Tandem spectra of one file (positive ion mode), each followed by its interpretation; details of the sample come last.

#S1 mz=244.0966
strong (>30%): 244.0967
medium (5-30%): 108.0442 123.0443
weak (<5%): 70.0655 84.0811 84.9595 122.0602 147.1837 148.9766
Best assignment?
Ion C14H14NO3+, likely [M+H]+ of C14H13NO3; structure open. Estimated probability 0.75. tR 0.6 min.
Assigned peaks: 70.0655: C4H8N+; 108.0442: C6H6NO+; 122.0602: C7H8NO+; 123.0443: C7H7O2+; 244.0967: precursor

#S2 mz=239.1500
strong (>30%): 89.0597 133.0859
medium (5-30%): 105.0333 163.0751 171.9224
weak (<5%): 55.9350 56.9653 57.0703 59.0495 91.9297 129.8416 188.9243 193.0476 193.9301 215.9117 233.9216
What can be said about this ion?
Ion formula C10H23O6+; adduct and structure open. Likely class: Organooxygen compounds. Possibly formed in the source. Estimated probability 1.00. tR 0.7 min.
Assigned peaks: 59.0495: C3H7O+; 89.0597: C4H9O2+; 105.0333: C7H5O+; 133.0859: C6H13O3+

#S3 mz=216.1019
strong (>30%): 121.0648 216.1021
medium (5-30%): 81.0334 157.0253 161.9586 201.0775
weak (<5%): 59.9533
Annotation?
Ion formula C13H14NO2+; adduct and structure open. Estimated probability 0.99. tR 0.8 min.
Assigned peaks: 81.0334: C5H5O+; 121.0648: C8H9O+ loss of C5H5NO; 201.0775: C12H11NO2+•; 216.1021: precursor

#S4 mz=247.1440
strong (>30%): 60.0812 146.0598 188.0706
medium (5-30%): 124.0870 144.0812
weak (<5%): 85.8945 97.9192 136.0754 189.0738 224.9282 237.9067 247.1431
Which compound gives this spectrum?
Ion formula C14H19N2O2+; adduct and structure open. Estimated probability 1.00. tR 1.2 min.
Assigned peaks: 60.0812: C3H10N+; 144.0812: C10H10N+; 146.0598: C9H8NO+; 188.0706: C11H10NO2+ loss of C3H9N; 247.1431: precursor

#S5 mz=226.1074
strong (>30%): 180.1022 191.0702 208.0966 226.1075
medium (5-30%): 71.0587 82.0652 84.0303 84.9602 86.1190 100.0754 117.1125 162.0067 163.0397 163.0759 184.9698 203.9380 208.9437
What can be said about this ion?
Ion formula C11H16NO4+; adduct and structure open. Estimated probability 0.99. tR 1.3 min.
Assigned peaks: 82.0652: C5H8N+; 100.0754: C5H10NO+; 163.0397: C9H7O3+ loss of C2H9NO; 163.0759: C10H11O2+ loss of CH5NO2; 180.1022: C10H14NO2+ loss of CH2O2; 191.0702: C11H11O3+ loss of H2O + NH3; 208.0966: C11H14NO3+ loss of H2O; 226.1075: precursor

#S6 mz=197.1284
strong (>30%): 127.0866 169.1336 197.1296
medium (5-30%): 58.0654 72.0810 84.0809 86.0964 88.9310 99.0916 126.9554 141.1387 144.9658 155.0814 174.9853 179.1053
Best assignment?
Ion formula C10H17N2O2+; adduct and structure open. Estimated probability 0.99. tR 2.6 min.
Assigned peaks: 58.0654: C3H8N+; 72.0810: C4H10N+; 84.0809: C5H10N+; 86.0964: C5H12N+; 99.0916: C5H11N2+ loss of C5H6O2; 127.0866: C6H11N2O+ loss of C4H6O; 141.1387: C8H17N2+ loss of C2O2; 155.0814: C7H11N2O2+ loss of C3H6; 169.1336: C9H17N2O+ loss of CO; 197.1296: precursor

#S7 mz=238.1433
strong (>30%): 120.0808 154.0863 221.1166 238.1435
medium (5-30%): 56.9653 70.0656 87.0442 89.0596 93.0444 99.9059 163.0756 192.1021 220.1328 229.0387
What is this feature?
Ion formula C13H20NO3+; adduct and structure open. Estimated probability 0.98. tR 2.8 min.
Assigned peaks: 70.0656: C4H8N+; 87.0442: C4H7O2+; 120.0808: C8H10N+; 154.0863: C8H12NO2+ loss of C5H8O; 163.0756: C10H11O2+ loss of C3H9NO; 192.1021: C11H14NO2+ loss of C2H6O; 220.1328: C13H18NO2+ loss of H2O; 221.1166: C13H17O3+ loss of NH3; 238.1435: precursor

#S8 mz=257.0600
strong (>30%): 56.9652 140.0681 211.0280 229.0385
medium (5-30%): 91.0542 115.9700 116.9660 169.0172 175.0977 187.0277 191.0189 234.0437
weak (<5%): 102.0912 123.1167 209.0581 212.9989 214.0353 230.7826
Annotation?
Unassigned. tR 2.8 min.

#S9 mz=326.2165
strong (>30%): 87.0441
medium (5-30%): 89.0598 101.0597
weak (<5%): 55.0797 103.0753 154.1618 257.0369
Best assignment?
Ion C14H32NO7+, likely [M+NH4]+ of C14H28O7; structure open. Estimated probability 0.94. tR 3.1 min.
Assigned peaks: 87.0441: C4H7O2+; 89.0598: C4H9O2+; 101.0597: C5H9O2+
Chance of each structure for C14H28O7 [M+NH4]+: 0.10 CCOCCOCCOCCOCCOCCOC(C)=O; 0.90 none of these

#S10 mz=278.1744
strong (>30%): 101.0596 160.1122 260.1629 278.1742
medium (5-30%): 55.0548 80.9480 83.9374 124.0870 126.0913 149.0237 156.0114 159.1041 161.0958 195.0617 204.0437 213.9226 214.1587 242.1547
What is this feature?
Ion C16H24NO3+, likely [M+H]+ of C16H23NO3; structure open. Likely class: Organooxygen compounds. Estimated probability 0.98. tR 3.2 min.
Assigned peaks: 55.0548: C4H7+; 101.0596: C5H9O2+; 126.0913: C7H12NO+; 149.0237: C8H5O3+; 159.1041: C11H13N+•; 160.1122: C11H14N+; 161.0958: C11H13O+; 214.1587: C15H20N+ loss of CH2O2 + H2O; 242.1547: C16H20NO+ loss of 2 H2O; 278.1742: precursor

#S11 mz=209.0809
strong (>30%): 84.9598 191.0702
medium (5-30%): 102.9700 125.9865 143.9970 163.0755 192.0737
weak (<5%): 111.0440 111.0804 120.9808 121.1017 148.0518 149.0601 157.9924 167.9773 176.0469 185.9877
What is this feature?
Ion C11H13O4+, likely [M+H]+ of C11H12O4; structure open. Estimated probability 0.98. tR 3.5 min.
Assigned peaks: 149.0601: C9H9O2+ loss of C2H4O2; 163.0755: C10H11O2+ loss of CH2O2; 191.0702: C11H11O3+ loss of H2O
Chance of each structure for C11H12O4 [M+H]+: 0.06 3,5-Dimethoxycinnamic acid, COc1cc(C=CC(=O)O)cc(OC)c1; 0.05 2,5-Dimethoxycinnamic acid, COc1ccc(OC)c(C=CC(=O)O)c1; 0.03 3,4-Dimethoxycinnamic acid, COc1ccc(C=CC(=O)O)cc1OC; 0.86 none of these

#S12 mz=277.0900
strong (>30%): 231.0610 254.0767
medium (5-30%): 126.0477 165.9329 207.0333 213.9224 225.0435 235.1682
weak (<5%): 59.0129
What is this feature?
No annotation. tR 3.6 min.

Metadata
Sample origin: Homo sapiens
MS platform: Q Exactive
Preparation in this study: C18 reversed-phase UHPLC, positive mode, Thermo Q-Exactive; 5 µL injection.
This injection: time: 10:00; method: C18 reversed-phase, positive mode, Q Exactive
Project: SEED - - part 1 Jan 2018
MassIVE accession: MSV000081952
